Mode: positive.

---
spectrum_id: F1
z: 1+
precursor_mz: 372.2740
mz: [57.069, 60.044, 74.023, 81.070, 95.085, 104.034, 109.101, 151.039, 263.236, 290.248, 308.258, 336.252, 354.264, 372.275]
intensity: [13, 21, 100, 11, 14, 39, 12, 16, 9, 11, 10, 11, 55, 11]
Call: Ion formula C20H38NO5+; adduct and structure open. (p = 1.00). RT 8.0 min.
Peaks: m/z 57.069 C4H9+; m/z 60.044 C2H6NO+; m/z 74.023 C2H4NO2+; m/z 81.070 C6H9+; m/z 95.085 C7H11+; m/z 104.034 C3H6NO3+; m/z 109.101 C8H13+; m/z 151.039 C8H7O3+; m/z 263.236 C18H31O+; m/z 290.248 C19H32NO+ (loss of CH6O4); m/z 308.258 C19H34NO2+ (loss of CH2O2 + H2O); m/z 336.252 C20H34NO3+ (loss of 2 H2O); m/z 354.264 C20H36NO4+ (loss of H2O); m/z 372.275 precursor

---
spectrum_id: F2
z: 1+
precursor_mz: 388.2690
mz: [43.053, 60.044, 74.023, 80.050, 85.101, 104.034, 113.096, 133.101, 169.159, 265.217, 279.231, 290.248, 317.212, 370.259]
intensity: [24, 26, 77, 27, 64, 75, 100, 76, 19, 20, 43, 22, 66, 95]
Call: C20H38NO6+; most likely C20H37NO6 as [M+H]+. No structure assigned. (p = 0.95). RT 7.7 min.
Peaks: m/z 43.053 C3H7+; m/z 60.044 C2H6NO+; m/z 74.023 C2H4NO2+; m/z 80.050 C5H6N+; m/z 85.101 C6H13+; m/z 104.034 C3H6NO3+; m/z 113.096 C7H13O+; m/z 133.101 C10H13+; m/z 169.159 C11H21O+; m/z 279.231 C18H31O2+; m/z 290.248 C19H32NO+ (loss of CH6O5); m/z 370.259 C20H36NO5+ (loss of H2O)
Possible structures for C20H37NO6 [M+H]+ (probability): CCCCCCC(=O)CCCCCCC=CC(O)C(O)C(O)C(N)C(=O)O (in silico) (0.19); other (0.81)

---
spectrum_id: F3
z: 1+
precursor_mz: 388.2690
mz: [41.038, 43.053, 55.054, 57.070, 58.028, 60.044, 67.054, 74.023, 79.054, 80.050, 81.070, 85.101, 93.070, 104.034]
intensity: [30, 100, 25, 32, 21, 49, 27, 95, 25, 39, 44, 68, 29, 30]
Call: C20H38NO6+; most likely C20H37NO6 as [M+H]+. No structure assigned. (p = 0.91). RT 7.7 min.
Peaks: m/z 41.038 C3H5+; m/z 43.053 C3H7+; m/z 55.054 C4H7+; m/z 57.070 C4H9+; m/z 58.028 C2H4NO+; m/z 60.044 C2H6NO+; m/z 67.054 C5H7+; m/z 74.023 C2H4NO2+; m/z 79.054 C6H7+; m/z 80.050 C5H6N+; m/z 81.070 C6H9+; m/z 85.101 C6H13+; m/z 93.070 C7H9+; m/z 104.034 C3H6NO3+
Possible structures for C20H37NO6 [M+H]+ (probability): CCCCCCC(=O)CCCCCCC=CC(O)C(O)C(O)C(N)C(=O)O (in silico) (0.19); other (0.81)

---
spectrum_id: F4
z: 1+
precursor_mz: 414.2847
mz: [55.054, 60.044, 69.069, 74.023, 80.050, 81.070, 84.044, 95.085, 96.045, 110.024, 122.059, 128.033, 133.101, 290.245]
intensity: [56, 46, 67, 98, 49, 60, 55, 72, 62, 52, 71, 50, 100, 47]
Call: C22H40NO6+; most likely C22H39NO6 as [M+H]+. No structure assigned. (p = 0.92). RT 7.8 min.
Peaks: m/z 55.054 C4H7+; m/z 60.044 C2H6NO+; m/z 69.069 C5H9+; m/z 74.023 C2H4NO2+; m/z 80.050 C5H6N+; m/z 81.070 C6H9+; m/z 84.044 C4H6NO+; m/z 95.085 C7H11+; m/z 96.045 C5H6NO+; m/z 110.024 C5H4NO2+; m/z 122.059 C7H8NO+; m/z 133.101 C10H13+
Possible structures (probability): sphingofungin C2, CCCCCCCC=CCCCCC=CC(OC(C)=O)C(O)C(O)C(N)C(=O)O as [M+H]+ (0.21); Sphingofungin C, CCCCCCC(O)CCCCCCC=CC(OC(C)=O)C(O)C(O)C(N)C(=O)O as [M+H-H2O]+ (0.05); other (0.74)

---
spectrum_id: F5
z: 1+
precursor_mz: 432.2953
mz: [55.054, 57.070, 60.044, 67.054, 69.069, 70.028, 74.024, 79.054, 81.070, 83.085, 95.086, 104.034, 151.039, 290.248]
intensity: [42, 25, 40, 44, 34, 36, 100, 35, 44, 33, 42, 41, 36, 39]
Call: C22H42NO7+; most likely C22H41NO7 as [M+H]+. No structure assigned. (p = 0.95). RT 7.9 min.
Peaks: m/z 55.054 C4H7+; m/z 57.070 C4H9+; m/z 60.044 C2H6NO+; m/z 67.054 C5H7+; m/z 69.069 C5H9+; m/z 70.028 C3H4NO+; m/z 74.024 C2H4NO2+; m/z 79.054 C6H7+; m/z 81.070 C6H9+; m/z 83.085 C6H11+; m/z 95.086 C7H11+; m/z 104.034 C3H6NO3+; m/z 151.039 C8H7O3+; m/z 290.248 C19H32NO+
Possible structures for C22H41NO7 [M+H]+ (probability): Sphingofungin C, CCCCCCC(O)CCCCCCC=CC(OC(C)=O)C(O)C(O)C(N)C(=O)O (0.19); 4-acetyloxy-2-amino-3,5,14-trihydroxyicos-6-enoic acid, CCCCCCC(O)CCCCCCC=CC(O)C(OC(C)=O)C(O)C(N)C(=O)O (0.06); other (0.75)

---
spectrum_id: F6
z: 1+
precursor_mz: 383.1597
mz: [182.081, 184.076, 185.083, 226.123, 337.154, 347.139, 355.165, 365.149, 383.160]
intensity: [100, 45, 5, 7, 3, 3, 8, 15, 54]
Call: C21H23N2O5+ fits the precursor and fragments; [M+H]+ of C21H22N2O5. Structure not assigned. RT 7.9 min.
Peaks: m/z 182.081 C9H12NO3+; m/z 184.076 C12H10NO+; m/z 226.123 C15H16NO+; m/z 355.165 C20H23N2O4+ (loss of CO); m/z 365.149 C21H21N2O4+ (loss of H2O); m/z 383.160 precursor

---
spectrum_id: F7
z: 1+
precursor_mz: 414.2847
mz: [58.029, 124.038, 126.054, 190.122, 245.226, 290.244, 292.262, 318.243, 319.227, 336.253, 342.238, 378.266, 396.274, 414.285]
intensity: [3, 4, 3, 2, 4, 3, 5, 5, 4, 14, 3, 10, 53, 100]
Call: Ion formula C22H40NO6+; adduct and structure open. (p = 0.96). RT 7.8 min.
Peaks: m/z 58.029 C2H4NO+; m/z 124.038 C6H6NO2+; m/z 190.122 C12H16NO+; m/z 245.226 C18H29+; m/z 292.262 C19H34NO+; m/z 318.243 C20H32NO2+ (loss of C2H8O4); m/z 319.227 C20H31O3+ (loss of C2H9NO3); m/z 336.253 C20H34NO3+ (loss of C2H6O3); m/z 396.274 C22H38NO5+ (loss of H2O); m/z 414.285 precursor

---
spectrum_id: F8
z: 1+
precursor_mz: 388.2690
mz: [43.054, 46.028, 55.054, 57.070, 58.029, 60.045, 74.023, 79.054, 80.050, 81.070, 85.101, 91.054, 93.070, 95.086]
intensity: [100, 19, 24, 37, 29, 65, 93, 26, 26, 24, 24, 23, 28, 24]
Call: C20H38NO6+; most likely C20H37NO6 as [M+H]+. No structure assigned. (p = 0.92). RT 7.7 min.
Peaks: m/z 43.054 C3H7+; m/z 46.028 CH4NO+; m/z 55.054 C4H7+; m/z 57.070 C4H9+; m/z 58.029 C2H4NO+; m/z 60.045 C2H6NO+; m/z 74.023 C2H4NO2+; m/z 79.054 C6H7+; m/z 80.050 C5H6N+; m/z 81.070 C6H9+; m/z 85.101 C6H13+; m/z 91.054 C7H7+; m/z 93.070 C7H9+; m/z 95.086 C7H11+
Possible structures for C20H37NO6 [M+H]+ (probability): CCCCCCC(=O)CCCCCCC=CC(O)C(O)C(O)C(N)C(=O)O (in silico) (0.19); other (0.81)

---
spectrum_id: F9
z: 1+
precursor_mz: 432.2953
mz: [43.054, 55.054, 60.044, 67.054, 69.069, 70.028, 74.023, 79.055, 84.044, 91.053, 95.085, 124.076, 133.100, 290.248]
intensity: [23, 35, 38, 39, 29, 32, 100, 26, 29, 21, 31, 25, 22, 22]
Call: C22H42NO7+; most likely C22H41NO7 as [M+H]+. No structure assigned. (p = 0.92). RT 7.9 min.
Peaks: m/z 43.054 C3H7+; m/z 55.054 C4H7+; m/z 60.044 C2H6NO+; m/z 67.054 C5H7+; m/z 69.069 C5H9+; m/z 70.028 C3H4NO+; m/z 74.023 C2H4NO2+; m/z 79.055 C6H7+; m/z 84.044 C4H6NO+; m/z 91.053 C7H7+; m/z 95.085 C7H11+; m/z 124.076 C7H10NO+; m/z 133.100 C10H13+; m/z 290.248 C19H32NO+
Possible structures for C22H41NO7 [M+H]+ (probability): Sphingofungin C, CCCCCCC(O)CCCCCCC=CC(OC(C)=O)C(O)C(O)C(N)C(=O)O (0.18); 4-acetyloxy-2-amino-3,5,14-trihydroxyicos-6-enoic acid, CCCCCCC(O)CCCCCCC=CC(O)C(OC(C)=O)C(O)C(N)C(=O)O (0.06); other (0.76)

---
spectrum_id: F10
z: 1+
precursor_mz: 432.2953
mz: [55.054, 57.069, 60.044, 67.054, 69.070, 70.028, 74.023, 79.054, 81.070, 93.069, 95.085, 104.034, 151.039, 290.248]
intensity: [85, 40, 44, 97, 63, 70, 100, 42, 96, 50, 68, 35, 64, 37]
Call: C22H42NO7+; most likely C22H41NO7 as [M+H]+. No structure assigned. (p = 0.96). RT 7.8 min.
Peaks: m/z 55.054 C4H7+; m/z 57.069 C4H9+; m/z 60.044 C2H6NO+; m/z 67.054 C5H7+; m/z 69.070 C5H9+; m/z 70.028 C3H4NO+; m/z 74.023 C2H4NO2+; m/z 79.054 C6H7+; m/z 81.070 C6H9+; m/z 93.069 C7H9+; m/z 95.085 C7H11+; m/z 104.034 C3H6NO3+; m/z 151.039 C8H7O3+; m/z 290.248 C19H32NO+
Possible structures for C22H41NO7 [M+H]+ (probability): Sphingofungin C, CCCCCCC(O)CCCCCCC=CC(OC(C)=O)C(O)C(O)C(N)C(=O)O (0.19); 4-acetyloxy-2-amino-3,5,14-trihydroxyicos-6-enoic acid, CCCCCCC(O)CCCCCCC=CC(O)C(OC(C)=O)C(O)C(N)C(=O)O (0.06); other (0.75)

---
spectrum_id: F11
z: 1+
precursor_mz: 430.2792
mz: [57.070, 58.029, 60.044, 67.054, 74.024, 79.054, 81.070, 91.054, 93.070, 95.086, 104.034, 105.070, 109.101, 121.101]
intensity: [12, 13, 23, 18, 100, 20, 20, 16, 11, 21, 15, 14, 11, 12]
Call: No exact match. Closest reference: 4-acetyloxy-2-amino-3,5,14-trihydroxyicos-6-enoic acid, CCCCCCC(O)CCCCCCC=CC(O)C(OC(C)=O)C(O)C(N)C(=O)O ([M+H-H2O]+ 414.2850), shifted by +15.9949 (+O). That gives C22H40NO7+. The link is tentative. RT 7.7 min.
Peaks: m/z 57.070 C4H9+; m/z 58.029 C2H4NO+; m/z 60.044 C2H6NO+; m/z 67.054 C5H7+; m/z 74.024 C2H4NO2+; m/z 79.054 C6H7+; m/z 81.070 C6H9+; m/z 91.054 C7H7+; m/z 93.070 C7H9+; m/z 95.086 C7H11+; m/z 104.034 C3H6NO3+; m/z 105.070 C8H9+; m/z 109.101 C8H13+; m/z 121.101 C9H13+

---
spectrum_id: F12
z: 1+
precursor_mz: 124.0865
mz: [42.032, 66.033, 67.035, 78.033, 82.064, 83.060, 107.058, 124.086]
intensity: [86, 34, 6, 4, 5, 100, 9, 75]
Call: Ion formula C6H10N3+; adduct and structure open. (p = 1.00). RT 7.8 min.
Peaks: m/z 66.033 C4H4N+ (loss of C2H6N2); m/z 82.064 C5H8N+ (loss of CH2N2); m/z 83.060 C4H7N2+ (loss of C2H3N); m/z 124.086 precursor

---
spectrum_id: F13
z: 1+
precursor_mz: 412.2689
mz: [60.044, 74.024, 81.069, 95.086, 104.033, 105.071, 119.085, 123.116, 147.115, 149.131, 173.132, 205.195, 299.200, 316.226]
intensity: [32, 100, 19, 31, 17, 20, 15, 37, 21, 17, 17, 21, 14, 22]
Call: C22H38NO6+; most likely C22H37NO6 as [M+H]+. No structure assigned. (p = 0.82). RT 7.7 min.
Peaks: m/z 60.044 C2H6NO+; m/z 74.024 C2H4NO2+; m/z 81.069 C6H9+; m/z 95.086 C7H11+; m/z 104.033 C3H6NO3+; m/z 119.085 C9H11+; m/z 123.116 C9H15+; m/z 147.115 C11H15+; m/z 149.131 C11H17+; m/z 173.132 C13H17+; m/z 205.195 C15H25+; m/z 299.200 C20H27O2+; m/z 316.226 C20H30NO2+ (loss of C2H8O4)
Possible structures for C22H37NO6 [M+H]+ (probability): CCCCCCC(=O)CCCCCCC=CC(O)C1OC(=O)C(NC(C)=O)C1O (0.30); other (0.70)

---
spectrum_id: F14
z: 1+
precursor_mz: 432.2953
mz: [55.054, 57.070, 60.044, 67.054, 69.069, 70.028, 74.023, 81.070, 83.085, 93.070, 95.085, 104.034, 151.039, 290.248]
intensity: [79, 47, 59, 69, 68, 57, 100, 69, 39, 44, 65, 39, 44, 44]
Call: C22H42NO7+; most likely C22H41NO7 as [M+H]+. No structure assigned. (p = 0.96). RT 7.8 min.
Peaks: m/z 55.054 C4H7+; m/z 57.070 C4H9+; m/z 60.044 C2H6NO+; m/z 67.054 C5H7+; m/z 69.069 C5H9+; m/z 70.028 C3H4NO+; m/z 74.023 C2H4NO2+; m/z 81.070 C6H9+; m/z 83.085 C6H11+; m/z 93.070 C7H9+; m/z 95.085 C7H11+; m/z 104.034 C3H6NO3+; m/z 151.039 C8H7O3+; m/z 290.248 C19H32NO+
Possible structures for C22H41NO7 [M+H]+ (probability): Sphingofungin C, CCCCCCC(O)CCCCCCC=CC(OC(C)=O)C(O)C(O)C(N)C(=O)O (0.19); 4-acetyloxy-2-amino-3,5,14-trihydroxyicos-6-enoic acid, CCCCCCC(O)CCCCCCC=CC(O)C(OC(C)=O)C(O)C(N)C(=O)O (0.06); other (0.75)

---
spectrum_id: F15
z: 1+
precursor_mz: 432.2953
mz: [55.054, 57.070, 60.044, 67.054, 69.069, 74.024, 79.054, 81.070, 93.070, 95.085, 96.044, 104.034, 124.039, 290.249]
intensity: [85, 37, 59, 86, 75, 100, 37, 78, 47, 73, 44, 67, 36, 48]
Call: C22H42NO7+; most likely C22H41NO7 as [M+H]+. No structure assigned. (p = 0.95). RT 7.8 min.
Peaks: m/z 55.054 C4H7+; m/z 57.070 C4H9+; m/z 60.044 C2H6NO+; m/z 67.054 C5H7+; m/z 69.069 C5H9+; m/z 74.024 C2H4NO2+; m/z 79.054 C6H7+; m/z 81.070 C6H9+; m/z 93.070 C7H9+; m/z 95.085 C7H11+; m/z 96.044 C5H6NO+; m/z 104.034 C3H6NO3+; m/z 124.039 C6H6NO2+
Possible structures for C22H41NO7 [M+H]+ (probability): Sphingofungin C, CCCCCCC(O)CCCCCCC=CC(OC(C)=O)C(O)C(O)C(N)C(=O)O (0.19); 4-acetyloxy-2-amino-3,5,14-trihydroxyicos-6-enoic acid, CCCCCCC(O)CCCCCCC=CC(O)C(OC(C)=O)C(O)C(N)C(=O)O (0.06); other (0.75)

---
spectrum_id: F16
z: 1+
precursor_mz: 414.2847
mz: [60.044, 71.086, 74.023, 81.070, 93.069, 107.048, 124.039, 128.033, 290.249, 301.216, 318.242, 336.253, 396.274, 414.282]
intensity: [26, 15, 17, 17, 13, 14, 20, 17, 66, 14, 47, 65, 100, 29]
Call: C22H40NO6+; most likely C22H39NO6 as [M+H]+. No structure assigned. (p = 0.92). RT 7.8 min.
Peaks: m/z 60.044 C2H6NO+; m/z 71.086 C5H11+; m/z 74.023 C2H4NO2+; m/z 81.070 C6H9+; m/z 93.069 C7H9+; m/z 124.039 C6H6NO2+; m/z 128.033 C5H6NO3+; m/z 301.216 C20H29O2+; m/z 318.242 C20H32NO2+ (loss of C2H8O4); m/z 336.253 C20H34NO3+ (loss of C2H6O3); m/z 396.274 C22H38NO5+ (loss of H2O); m/z 414.282 precursor
Possible structures (probability): sphingofungin C2, CCCCCCCC=CCCCCC=CC(OC(C)=O)C(O)C(O)C(N)C(=O)O as [M+H]+ (0.18); CCCCCCC(O)CCCCCCC=CC(O)C1OC(=O)C(NC(C)=O)C1O as [M+H]+ (0.10); 4-acetyloxy-2-amino-3,5,14-trihydroxyicos-6-enoic acid, CCCCCCC(O)CCCCCCC=CC(O)C(OC(C)=O)C(O)C(N)C(=O)O as [M+H-H2O]+ (0.05); Sphingofungin C, CCCCCCC(O)CCCCCCC=CC(OC(C)=O)C(O)C(O)C(N)C(=O)O as [M+H-H2O]+ (0.05); CCCCCCCC=CCCCCC=CC(O)C(OC(C)=O)C(O)C(N)C(=O)O as [M+H]+ (in silico) (0.03); other (0.59)

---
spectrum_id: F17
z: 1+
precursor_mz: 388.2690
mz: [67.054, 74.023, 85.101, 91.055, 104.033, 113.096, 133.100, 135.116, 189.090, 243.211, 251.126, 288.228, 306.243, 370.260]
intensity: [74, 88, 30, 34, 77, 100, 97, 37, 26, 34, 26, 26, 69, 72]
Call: Best ion formula, uncertain: C20H38NO6+. (p = 0.57). RT 7.7 min.
Peaks: m/z 67.054 C5H7+; m/z 74.023 C2H4NO2+; m/z 85.101 C6H13+; m/z 104.033 C3H6NO3+; m/z 113.096 C7H13O+; m/z 133.100 C10H13+; m/z 135.116 C10H15+; m/z 189.090 C12H13O2+; m/z 306.243 C19H32NO2+ (loss of CH6O4)

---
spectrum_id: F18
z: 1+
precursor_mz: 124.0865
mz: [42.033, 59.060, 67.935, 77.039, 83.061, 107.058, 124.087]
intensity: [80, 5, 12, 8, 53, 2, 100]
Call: Ion formula C6H10N3+; adduct and structure open. (p = 1.00). RT 7.8 min.
Peaks: m/z 42.033 C2H4N+ (loss of C4H6N2); m/z 59.060 C2H7N2+ (loss of C4H3N); m/z 83.061 C4H7N2+ (loss of C2H3N); m/z 124.087 precursor

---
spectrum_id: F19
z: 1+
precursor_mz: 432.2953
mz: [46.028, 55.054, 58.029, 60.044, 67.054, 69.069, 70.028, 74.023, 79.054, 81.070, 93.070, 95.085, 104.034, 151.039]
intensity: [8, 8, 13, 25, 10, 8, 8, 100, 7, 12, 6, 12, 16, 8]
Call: Ion formula C22H42NO7+; adduct and structure open. (p = 0.99). RT 7.9 min.
Peaks: m/z 46.028 CH4NO+; m/z 55.054 C4H7+; m/z 58.029 C2H4NO+; m/z 60.044 C2H6NO+; m/z 67.054 C5H7+; m/z 69.069 C5H9+; m/z 70.028 C3H4NO+; m/z 74.023 C2H4NO2+; m/z 79.054 C6H7+; m/z 81.070 C6H9+; m/z 93.070 C7H9+; m/z 95.085 C7H11+; m/z 104.034 C3H6NO3+; m/z 151.039 C8H7O3+

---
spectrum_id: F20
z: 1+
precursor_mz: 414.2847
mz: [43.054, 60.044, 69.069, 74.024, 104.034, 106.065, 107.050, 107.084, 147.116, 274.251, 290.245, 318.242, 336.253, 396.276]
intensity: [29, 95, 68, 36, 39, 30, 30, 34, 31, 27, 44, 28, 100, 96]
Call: C22H40NO6+; most likely C22H39NO6 as [M+H]+. No structure assigned. (p = 0.92). RT 7.8 min.
Peaks: m/z 43.054 C3H7+; m/z 60.044 C2H6NO+; m/z 69.069 C5H9+; m/z 74.024 C2H4NO2+; m/z 104.034 C3H6NO3+; m/z 106.065 C7H8N+; m/z 107.050 C7H7O+; m/z 147.116 C11H15+; m/z 318.242 C20H32NO2+ (loss of C2H8O4); m/z 336.253 C20H34NO3+ (loss of C2H6O3)
Possible structures (probability): sphingofungin C2, CCCCCCCC=CCCCCC=CC(OC(C)=O)C(O)C(O)C(N)C(=O)O as [M+H]+ (0.13); Sphingofungin C, CCCCCCC(O)CCCCCCC=CC(OC(C)=O)C(O)C(O)C(N)C(=O)O as [M+H-H2O]+ (0.11); 4-acetyloxy-2-amino-3,5,14-trihydroxyicos-6-enoic acid, CCCCCCC(O)CCCCCCC=CC(O)C(OC(C)=O)C(O)C(N)C(=O)O as [M+H-H2O]+ (0.08); other (0.68)

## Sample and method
Organism or sample type: Aspergillus section Flavi
MS platform: Agilent Quadrupole Time-of-Flight LC/MS
Time: 7 days
Medium: Czapek yeast agar (CYA)
Extract: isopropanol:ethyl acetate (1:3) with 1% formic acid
Material: agar culture plugs
Data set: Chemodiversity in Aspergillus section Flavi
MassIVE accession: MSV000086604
